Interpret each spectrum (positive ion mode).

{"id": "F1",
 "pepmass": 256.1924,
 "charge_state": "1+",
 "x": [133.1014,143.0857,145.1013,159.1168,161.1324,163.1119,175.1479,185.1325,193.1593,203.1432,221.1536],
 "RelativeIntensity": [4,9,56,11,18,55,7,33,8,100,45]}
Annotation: The ion is C14H26NO3+. Estimated probability 1.00. Retention 2230 s.
Peak assignments: 221.1536: C14H21O2+ loss of H2O + NH3 | 203.1432: C14H19O+ loss of 2 H2O + NH3 | 193.1593: C13H21O+ loss of CH5NO2 | 185.1325: C14H17+ loss of H9NO3 | 175.1479: C13H19+ loss of CH7NO3 | 163.1119: C11H15O+ loss of C3H11NO2 | 161.1324: C12H17+ loss of C2H9NO3 | 159.1168: C12H15+ loss of C2H11NO3 | 145.1013: C11H13+ | 143.0857: C11H11+ | 133.1014: C10H13+

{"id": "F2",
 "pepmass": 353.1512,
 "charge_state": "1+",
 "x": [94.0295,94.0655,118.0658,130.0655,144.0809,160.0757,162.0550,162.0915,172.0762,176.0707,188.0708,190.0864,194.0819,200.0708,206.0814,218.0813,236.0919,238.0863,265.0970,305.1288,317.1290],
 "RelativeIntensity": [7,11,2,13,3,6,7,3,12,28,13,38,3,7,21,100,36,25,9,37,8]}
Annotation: C20H21N2O4+; most likely C20H20N2O4 as [M+H]+. No structure assigned. Estimated probability 0.92. Retention 2246 s.
Peak assignments: 317.1290: C20H17N2O2+ loss of 2 H2O | 305.1288: C19H17N2O2+ loss of CH4O2 | 265.0970: C16H13N2O2+ loss of C4H8O2 | 238.0863: C15H12NO2+ | 236.0919: C12H14NO4+ | 218.0813: C12H12NO3+ | 206.0814: C11H12NO3+ | 200.0708: C12H10NO2+ | 190.0864: C11H12NO2+ | 188.0708: C11H10NO2+ | 176.0707: C10H10NO2+ | 172.0762: C11H10NO+ | 162.0550: C9H8NO2+ | 160.0757: C10H10NO+ | 130.0655: C9H8N+ | 94.0655: C6H8N+ | 94.0295: C5H4NO+

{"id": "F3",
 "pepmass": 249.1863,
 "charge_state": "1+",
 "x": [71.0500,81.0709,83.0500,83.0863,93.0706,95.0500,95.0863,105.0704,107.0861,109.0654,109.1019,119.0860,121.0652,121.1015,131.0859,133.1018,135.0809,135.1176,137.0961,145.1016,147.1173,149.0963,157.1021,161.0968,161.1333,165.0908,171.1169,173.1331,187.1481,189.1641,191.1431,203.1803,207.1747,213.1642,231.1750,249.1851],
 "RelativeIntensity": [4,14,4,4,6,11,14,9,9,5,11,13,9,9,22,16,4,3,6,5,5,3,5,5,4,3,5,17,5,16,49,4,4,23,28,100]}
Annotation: The ion is C16H25O2+. Estimated probability 1.00. Retention 2249 s.
Peak assignments: 249.1851: C16H25O2+ precursor | 231.1750: C16H23O+ loss of H2O | 213.1642: C16H21+ loss of 2 H2O | 207.1747: C14H23O+ loss of C2H2O | 203.1803: C15H23+ loss of CH2O2 | 191.1431: C13H19O+ loss of C3H6O | 189.1641: C14H21+ loss of C2H4O2 | 187.1481: C14H19+ loss of C2H6O2 | 173.1331: C13H17+ loss of C3H8O2 | 171.1169: C13H15+ loss of C3H10O2 | 165.0908: C10H13O2+ loss of C6H12 | 161.1333: C12H17+ loss of C4H8O2 | 161.0968: C11H13O+ loss of C5H12O | 149.0963: C10H13O+ | 147.1173: C11H15+ | 145.1016: C11H13+ | 137.0961: C9H13O+ | 135.1176: C10H15+ | 135.0809: C9H11O+ | 133.1018: C10H13+ | 131.0859: C10H11+ | 121.1015: C9H13+ | 121.0652: C8H9O+ | 119.0860: C9H11+ | 109.1019: C8H13+ | 109.0654: C7H9O+ | 107.0861: C8H11+ | 105.0704: C8H9+ | 95.0863: C7H11+ | 95.0500: C6H7O+ | 93.0706: C7H9+ | 83.0863: C6H11+ | 83.0500: C5H7O+ | 81.0709: C6H9+ | 71.0500: C4H7O+

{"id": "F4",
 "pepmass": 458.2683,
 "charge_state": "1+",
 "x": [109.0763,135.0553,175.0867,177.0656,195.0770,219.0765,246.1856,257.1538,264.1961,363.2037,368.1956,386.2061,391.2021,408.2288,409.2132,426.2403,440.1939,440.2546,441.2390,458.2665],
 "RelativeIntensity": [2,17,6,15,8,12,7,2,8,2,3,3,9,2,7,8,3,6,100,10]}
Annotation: The ion is C25H36N3O5+. Estimated probability 0.99. Retention 2254 s.
Peak assignments: 458.2665: C25H36N3O5+ precursor | 441.2390: C25H33N2O5+ loss of NH3 | 440.2546: C25H34N3O4+ loss of H2O | 426.2403: C24H32N3O4+ loss of CH4O | 409.2132: C24H29N2O4+ loss of CH7NO | 391.2021: C24H27N2O3+ loss of CH9NO2 | 264.1961: C16H26NO2+ | 246.1856: C16H24NO+ | 219.0765: C11H11N2O3+ | 195.0770: C9H11N2O3+ | 177.0656: C9H9N2O2+ | 175.0867: C10H11N2O+ | 135.0553: C7H7N2O+

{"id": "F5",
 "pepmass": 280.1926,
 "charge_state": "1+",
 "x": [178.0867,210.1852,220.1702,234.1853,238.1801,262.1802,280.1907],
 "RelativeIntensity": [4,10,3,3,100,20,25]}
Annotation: C16H26NO3+; most likely C16H25NO3 as [M+H]+. No structure assigned. Estimated probability 0.96. Retention 2263 s.
Peak assignments: 280.1907: C16H26NO3+ precursor | 262.1802: C16H24NO2+ loss of H2O | 238.1801: C14H24NO2+ loss of C2H2O | 210.1852: C13H24NO+ loss of C3H2O2

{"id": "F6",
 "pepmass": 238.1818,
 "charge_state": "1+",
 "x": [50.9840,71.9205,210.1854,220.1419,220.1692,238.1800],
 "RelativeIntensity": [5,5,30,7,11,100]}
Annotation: The ion is C14H24NO2+. Estimated probability 0.96. Retention 2265 s.
Peak assignments: 238.1800: C14H24NO2+ precursor | 220.1692: C14H22NO+ loss of H2O | 210.1854: C13H24NO+ loss of CO
Candidates, with the chance of each: CCN(CC)C(=O)C1CCC(C)(C(=O)O)C1(C)C as [M+H-H2O]+, p=0.17 | CCC1CCCCCC1C(=CNC=O)C(C)=O as [M+H]+, p=0.04 | CC(C)C=C1CC(C)(O)C2CCCCN2C1=O as [M+H]+, p=0.04 | something else, p=0.75

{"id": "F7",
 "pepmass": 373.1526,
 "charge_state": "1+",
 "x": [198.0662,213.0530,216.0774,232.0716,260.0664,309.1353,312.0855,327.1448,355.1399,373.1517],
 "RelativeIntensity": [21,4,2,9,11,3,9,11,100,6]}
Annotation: C18H21N4O5+; most likely C18H20N4O5 as [M+H]+. No structure assigned. Estimated probability 0.94. Retention 2285 s.
Peak assignments: 373.1517: C18H21N4O5+ precursor | 355.1399: C18H19N4O4+ loss of H2O | 327.1448: C17H19N4O3+ loss of CH2O2 | 260.0664: C12H10N3O4+ | 232.0716: C11H10N3O3+ | 198.0662: C11H8N3O+

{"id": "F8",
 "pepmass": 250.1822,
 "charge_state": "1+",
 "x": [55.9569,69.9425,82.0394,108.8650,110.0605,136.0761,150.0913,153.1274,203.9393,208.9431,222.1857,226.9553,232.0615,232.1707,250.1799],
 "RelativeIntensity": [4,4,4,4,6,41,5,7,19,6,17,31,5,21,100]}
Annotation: The ion is C15H24NO2+. Estimated probability 0.97. Retention 2291 s.
Peak assignments: 250.1799: C15H24NO2+ precursor | 232.1707: C15H22NO+ loss of H2O | 222.1857: C14H24NO+ loss of CO | 153.1274: C10H17O+ loss of C5H7NO | 150.0913: C9H12NO+ | 136.0761: C8H10NO+ | 110.0605: C6H8NO+

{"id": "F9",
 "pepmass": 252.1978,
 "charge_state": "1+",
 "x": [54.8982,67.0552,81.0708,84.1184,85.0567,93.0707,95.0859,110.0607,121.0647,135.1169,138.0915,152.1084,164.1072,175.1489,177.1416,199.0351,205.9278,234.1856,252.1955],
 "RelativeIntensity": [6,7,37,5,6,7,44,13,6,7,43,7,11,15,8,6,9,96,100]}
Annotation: The ion is C15H26NO2+. Estimated probability 1.00. Retention 2298 s.
Peak assignments: 252.1955: C15H26NO2+ precursor | 234.1856: C15H24NO+ loss of H2O | 175.1489: C13H19+ loss of C2H7NO2 | 164.1072: C10H14NO+ loss of C5H12O | 152.1084: C9H14NO+ | 138.0915: C8H12NO+ | 135.1169: C10H15+ | 121.0647: C8H9O+ | 110.0607: C6H8NO+ | 95.0859: C7H11+ | 93.0707: C7H9+ | 81.0708: C6H9+ | 67.0552: C5H7+

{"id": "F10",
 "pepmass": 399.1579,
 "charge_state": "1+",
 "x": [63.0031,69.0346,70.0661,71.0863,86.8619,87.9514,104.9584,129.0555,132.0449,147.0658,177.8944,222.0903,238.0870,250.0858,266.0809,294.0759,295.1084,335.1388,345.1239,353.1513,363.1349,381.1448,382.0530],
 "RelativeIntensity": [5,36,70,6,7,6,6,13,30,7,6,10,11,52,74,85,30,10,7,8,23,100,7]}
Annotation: C21H23N2O6+; most likely C21H22N2O6 as [M+H]+. No structure assigned. Estimated probability 0.93. Retention 2303 s.
Peak assignments: 381.1448: C21H21N2O5+ loss of H2O | 363.1349: C21H19N2O4+ loss of 2 H2O | 353.1513: C20H21N2O4+ loss of CH2O2 | 345.1239: C21H17N2O3+ loss of 3 H2O | 335.1388: C20H19N2O3+ loss of CH2O2 + H2O | 295.1084: C17H15N2O3+ | 294.0759: C17H12NO4+ | 266.0809: C16H12NO3+ | 250.0858: C16H12NO2+ | 238.0870: C15H12NO2+ | 147.0658: C6H11O4+ | 132.0449: C8H6NO+ | 129.0555: C6H9O3+ | 71.0863: C5H11+ | 70.0661: C4H8N+ | 69.0346: C4H5O+

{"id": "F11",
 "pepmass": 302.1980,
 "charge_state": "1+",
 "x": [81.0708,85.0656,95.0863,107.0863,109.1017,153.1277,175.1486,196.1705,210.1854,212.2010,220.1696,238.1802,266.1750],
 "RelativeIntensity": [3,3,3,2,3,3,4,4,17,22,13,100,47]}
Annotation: C15H28NO5+; most likely C15H27NO5 as [M+H]+. No structure assigned. Estimated probability 0.98. Retention 2312 s.
Peak assignments: 266.1750: C15H24NO3+ loss of 2 H2O | 238.1802: C14H24NO2+ loss of CH2O2 + H2O | 220.1696: C14H22NO+ loss of CH6O4 | 212.2010: C13H26NO+ loss of C2H2O4 | 210.1854: C13H24NO+ loss of C2H4O4

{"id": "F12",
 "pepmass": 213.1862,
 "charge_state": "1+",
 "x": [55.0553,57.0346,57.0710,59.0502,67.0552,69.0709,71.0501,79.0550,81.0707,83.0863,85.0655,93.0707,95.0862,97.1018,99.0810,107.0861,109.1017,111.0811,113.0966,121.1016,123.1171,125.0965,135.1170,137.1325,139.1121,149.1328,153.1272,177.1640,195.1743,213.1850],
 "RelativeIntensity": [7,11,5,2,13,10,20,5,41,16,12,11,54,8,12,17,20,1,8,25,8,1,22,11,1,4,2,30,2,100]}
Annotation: C13H25O2+; most likely C13H24O2 as [M+H]+. No structure assigned. Estimated probability 0.92. Retention 2312 s.
Peak assignments: 213.1850: C13H25O2+ precursor | 177.1640: C13H21+ loss of 2 H2O | 149.1328: C11H17+ loss of C2H8O2 | 137.1325: C10H17+ loss of C3H8O2 | 135.1170: C10H15+ loss of C3H10O2 | 123.1171: C9H15+ loss of C4H10O2 | 113.0966: C7H13O+ | 109.1017: C8H13+ | 107.0861: C8H11+ | 99.0810: C6H11O+ | 97.1018: C7H13+ | 95.0862: C7H11+ | 93.0707: C7H9+ | 85.0655: C5H9O+ | 83.0863: C6H11+ | 81.0707: C6H9+ | 79.0550: C6H7+ | 71.0501: C4H7O+ | 69.0709: C5H9+ | 67.0552: C5H7+ | 57.0710: C4H9+ | 57.0346: C3H5O+ | 55.0553: C4H7+

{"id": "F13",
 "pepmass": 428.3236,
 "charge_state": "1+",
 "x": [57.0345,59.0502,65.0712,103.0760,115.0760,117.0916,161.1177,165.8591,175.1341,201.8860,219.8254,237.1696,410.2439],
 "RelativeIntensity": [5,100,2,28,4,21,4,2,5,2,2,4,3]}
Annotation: C20H46NO8+; most likely C20H42O8 as [M+NH4]+. No structure assigned. Class: Organooxygen compounds. Estimated probability 0.97. Retention 2345 s.
Peak assignments: 175.1341: C9H19O3+ | 117.0916: C6H13O2+ | 103.0760: C5H11O2+ | 59.0502: C3H7O+ | 57.0345: C3H5O+
Candidates for C20H42O8 [M+NH4]+, with the chance of each: CC(O)COC(C)COC(C)COC(C)COC(C)COC(C)COCCO (in silico), p=0.13 | CC(CO)OCC(C)OCC(C)OCC(C)OCC(C)OCC(C)OCCO (in silico), p=0.04 | something else, p=0.83

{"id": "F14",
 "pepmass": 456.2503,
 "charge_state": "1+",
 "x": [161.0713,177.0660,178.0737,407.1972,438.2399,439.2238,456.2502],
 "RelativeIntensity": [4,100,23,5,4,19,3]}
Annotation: The ion is C25H34N3O5+. Estimated probability 0.99. Retention 2348 s.
Peak assignments: 456.2502: C25H34N3O5+ precursor | 439.2238: C25H31N2O5+ loss of NH3 | 438.2399: C25H32N3O4+ loss of H2O | 407.1972: C24H27N2O4+ loss of CH7NO | 178.0737: C9H10N2O2+• | 177.0660: C9H9N2O2+ | 161.0713: C9H9N2O+

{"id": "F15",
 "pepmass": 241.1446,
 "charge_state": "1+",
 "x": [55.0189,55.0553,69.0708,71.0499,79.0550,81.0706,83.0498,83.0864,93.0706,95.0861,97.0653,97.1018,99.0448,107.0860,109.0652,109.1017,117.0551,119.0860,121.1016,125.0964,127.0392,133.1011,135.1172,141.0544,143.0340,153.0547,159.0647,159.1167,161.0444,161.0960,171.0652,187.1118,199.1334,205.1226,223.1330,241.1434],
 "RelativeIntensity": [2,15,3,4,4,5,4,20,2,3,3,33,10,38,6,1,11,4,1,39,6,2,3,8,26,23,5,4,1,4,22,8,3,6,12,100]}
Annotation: The ion is C13H21O4+. Estimated probability 0.99. Retention 2364 s.
Peak assignments: 241.1434: C13H21O4+ precursor | 223.1330: C13H19O3+ loss of H2O | 205.1226: C13H17O2+ loss of 2 H2O | 199.1334: C11H19O3+ loss of C2H2O | 187.1118: C13H15O+ loss of 3 H2O | 171.0652: C8H11O4+ loss of C5H10 | 161.0960: C11H13O+ loss of C2H8O3 | 159.1167: C12H15+ loss of CH6O4 | 159.0647: C7H11O4+ loss of C6H10 | 153.0547: C8H9O3+ loss of C5H12O | 143.0340: C6H7O4+ loss of C7H14 | 141.0544: C7H9O3+ | 135.1172: C10H15+ | 133.1011: C10H13+ | 127.0392: C6H7O3+ | 125.0964: C8H13O+ | 119.0860: C9H11+ | 117.0551: C5H9O3+ | 109.0652: C7H9O+ | 107.0860: C8H11+ | 99.0448: C5H7O2+ | 97.1018: C7H13+ | 97.0653: C6H9O+ | 95.0861: C7H11+ | 93.0706: C7H9+ | 83.0864: C6H11+ | 83.0498: C5H7O+ | 81.0706: C6H9+ | 79.0550: C6H7+ | 71.0499: C4H7O+ | 69.0708: C5H9+ | 55.0553: C4H7+ | 55.0189: C3H3O+

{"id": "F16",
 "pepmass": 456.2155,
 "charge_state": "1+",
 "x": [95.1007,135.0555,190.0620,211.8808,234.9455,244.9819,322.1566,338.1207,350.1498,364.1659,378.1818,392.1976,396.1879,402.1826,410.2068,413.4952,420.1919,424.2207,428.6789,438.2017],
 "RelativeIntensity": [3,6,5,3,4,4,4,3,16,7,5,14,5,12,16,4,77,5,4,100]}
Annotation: C24H30N3O6+; most likely C24H29N3O6 as [M+H]+. No structure assigned. Estimated probability 0.85. Retention 2384 s.
Peak assignments: 438.2017: C24H28N3O5+ loss of H2O | 420.1919: C24H26N3O4+ loss of 2 H2O | 410.2068: C23H28N3O4+ loss of CH2O2 | 402.1826: C24H24N3O3+ loss of 3 H2O | 392.1976: C23H26N3O3+ loss of CH2O2 + H2O | 378.1818: C22H24N3O3+ loss of C2H6O3 | 364.1659: C21H22N3O3+ loss of C3H8O3 | 350.1498: C20H20N3O3+ | 190.0620: C9H8N3O2+ | 135.0555: C7H7N2O+

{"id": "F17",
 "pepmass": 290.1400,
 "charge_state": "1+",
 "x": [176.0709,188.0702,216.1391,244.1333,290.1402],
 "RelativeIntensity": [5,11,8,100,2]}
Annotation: C16H20NO4+; most likely C16H19NO4 as [M+H]+. No structure assigned. Estimated probability 0.89. Retention 2384 s.
Peak assignments: 290.1402: C16H20NO4+ precursor | 244.1333: C15H18NO2+ loss of CH2O2 | 216.1391: C14H18NO+ loss of C2H2O3 | 188.0702: C11H10NO2+ | 176.0709: C10H10NO2+
Candidates for C16H19NO4 [M+H]+, with the chance of each: CC(C)CC(C(=O)O)N1C(=O)CC(c2ccccc2)C1=O, p=0.13 | CCC(C)C(C(=O)O)N1C(=O)c2c(C)ccc(C)c2C1=O, p=0.03 | something else, p=0.84

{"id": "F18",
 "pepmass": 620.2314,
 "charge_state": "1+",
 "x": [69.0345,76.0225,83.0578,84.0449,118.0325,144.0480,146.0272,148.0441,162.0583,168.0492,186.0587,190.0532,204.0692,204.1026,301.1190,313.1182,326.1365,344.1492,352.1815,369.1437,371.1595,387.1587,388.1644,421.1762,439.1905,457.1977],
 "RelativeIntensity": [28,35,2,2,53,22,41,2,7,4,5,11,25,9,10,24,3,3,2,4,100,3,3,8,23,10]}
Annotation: Unassigned. Retention 2389 s.

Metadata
Species: Streptomyces coelicolor
Acquired on: Diones UltiMate 3000
Preparation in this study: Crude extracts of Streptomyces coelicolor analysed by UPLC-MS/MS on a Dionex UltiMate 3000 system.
Title: Streptomyces data August 2019
Repository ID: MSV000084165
